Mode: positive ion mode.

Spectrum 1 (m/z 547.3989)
strong (>30%): 71.0858 [C5H11+] 193.0132 [C9H5O5+] 305.1382 [C17H21O5+]
medium (5-30%): 57.0703 [C4H9+] 92.0272 113.1324 [C8H17+] 222.2572 313.6715
Call: The ion is C33H55O6+. Estimated probability 1.00. RT = 10.1 min

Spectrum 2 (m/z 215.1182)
strong (>30%): 160.1121 [C11H14N+] 187.1228 [C12H15N2+] 215.1179 [C13H15N2O+ precursor]
medium (5-30%): 70.0656 [C4H8N+] 86.0964 91.0542 [C7H7+] 157.0257 170.0966 [C12H12N+]
weak (<5%): 84.9598 86.9907 158.9289 167.9291 197.1063 201.0239
Call: The ion is C13H15N2O+. Estimated probability 0.97. RT = 2.8 min

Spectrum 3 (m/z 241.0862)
strong (>30%): 107.0491 [C7H7O+]
medium (5-30%): 131.0491 [C9H7O+] 241.0858 [C15H13O3+ precursor]
weak (<5%): 108.0524 147.0441
Call: C15H13O3+; most likely C15H12O3 as [M+H]+. No structure assigned. Estimated probability 0.76. RT = 2.9 min.
Candidates, with the chance of each: Phenoxodiol, Oc1ccc(C2=Cc3ccc(O)cc3OC2)cc1 as [M+H]+ 0.26; 6a,11a-dihydro-6H-[1]benzofuro[3,2-c]chromen-3-ol, Oc1ccc2c(c1)OCC1c3ccccc3OC21 as [M+H]+ 0.06; tetrahydrodaidzein, Oc1ccc(C2COc3cc(O)ccc3C2O)cc1 as [M+H-H2O]+ 0.04; 4-(2H-chromen-3-yl)benzene-1,3-diol, Oc1ccc(C2=Cc3ccccc3OC2)c(O)c1 as [M+H]+ 0.04; none of these 0.60

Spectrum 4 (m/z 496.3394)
strong (>30%): 104.1070 [C5H14NO+] 184.0734 [C5H15NO4P+]
medium (5-30%): 86.0966 [C5H12N+] 496.3449 [C24H51NO7P+ precursor]
weak (<5%): 140.9966
Call: The ion is C24H51NO7P+. Estimated probability 1.00. RT = 6.3 min

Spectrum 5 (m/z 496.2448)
strong (>30%): 175.0388 [C10H7O3+] 408.1440 [C23H22NO6+] 496.2437 [C27H34N3O6+ precursor]
medium (5-30%): 72.0813 [C4H10N+] 73.9721 147.0441 [C9H7O2+] 149.0598 [C9H9O2+] 160.1377 161.0599 [C10H9O2+] 325.1079 [C19H17O5+] 351.0853 380.1542
Call: C27H34N3O6+; most likely C27H33N3O6 as [M+H]+. No structure assigned. Estimated probability 0.92. RT = 2.8 min.
Candidates for C27H33N3O6 [M+H]+, with the chance of each: COc1c2ccc(c1OC)Oc1cc(ccc1O)C=CC(=O)NCCCNCCCCNC(=O)C=C2 0.09; COc1ccc2cc1Oc1cc(cc(OC)c1O)C=CC(=O)NCCCCNCCCNC(=O)C=C2 0.06; COc1cc2ccc1Oc1cc(cc(OC)c1O)C=CC(=O)NCCCCNCCCNC(=O)C=C2 (in silico) 0.04; COc1cc2ccc1Oc1cc(cc(OC)c1O)C=CC(=O)NCCCNCCCCNC(=O)C=C2 (in silico) 0.03; none of these 0.78

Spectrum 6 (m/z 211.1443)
strong (>30%): 193.1339 [C11H17N2O+] 211.1438 [C11H19N2O2+ precursor]
medium (5-30%): 99.9836 113.0346 [C4H5N2O2+] 122.1115 141.1021 [C7H13N2O+] 151.1230 [C9H15N2+] 162.8265 166.0860 [C9H12NO2+]
Call: The ion is C11H19N2O2+. Estimated probability 0.98. RT = 1.1 min

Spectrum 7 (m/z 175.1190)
strong (>30%): 60.0561 70.0655 [C4H8N+] 116.0707 [C5H10NO2+] 175.1183 [C6H15N4O2+ precursor]
medium (5-30%): 57.0452 [C2H5N2+] 71.0606 [C3H7N2+] 72.0811 [C4H10N+] 84.0445 [C4H6NO+] 84.0809 [C5H10N+] 86.0602 [C4H8NO+] 87.0442 [C4H7O2+] 104.0706 [C4H10NO2+] 111.0553 [C5H7N2O+] 113.0711 [C5H9N2O+] 129.0659 [C5H9N2O2+] 130.0500 130.0863 130.0975 [C5H12N3O+] 157.0609 158.0811 158.0927 [C6H12N3O2+] 159.0767
Call: The ion is C6H15N4O2+. Estimated probability 1.00. RT = 0.4 min

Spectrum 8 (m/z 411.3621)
strong (>30%): 81.0701 [C6H9+] 95.0856 [C7H11+] 107.0857 [C8H11+] 109.1013 [C8H13+] 119.0852 [C9H11+] 121.1012 [C9H13+] 123.1170 [C9H15+] 133.1012 [C10H13+] 135.1170 [C10H15+] 147.1168 [C11H15+] 149.1323 [C11H17+] 163.1482 [C12H19+] 175.1480 [C13H19+] 177.1637 [C13H21+] 203.1798 [C15H23+] 393.3540 411.3621 [C29H47O+ precursor]
medium (5-30%): 161.1324 [C12H17+] 187.1485 [C14H19+] 191.1800 [C14H23+] 201.1642 [C15H21+] 215.1796 [C16H23+]
Call: Level 3: related to the [M+H-H2O]+ ion of Beta-Boswellic acid, CC1CCC2(C)CCC3(C)C(=CCC4C5(C)CCC(O)C(C)(C(=O)O)C5CCC43C)C2C1C, with -CO (-27.9949 Da). That gives C29H47O+. The scaffold is a hypothesis. RT = 7.9 min

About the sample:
Organism or sample type: Rattus
MS platform: Q Exactive
Preparation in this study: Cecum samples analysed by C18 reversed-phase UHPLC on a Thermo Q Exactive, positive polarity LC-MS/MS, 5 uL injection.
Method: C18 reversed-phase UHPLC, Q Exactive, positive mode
Material: cecum
Dataset: SEED - Rat Cecum
Keywords: SEED, CMI, rat, cecum
Accession: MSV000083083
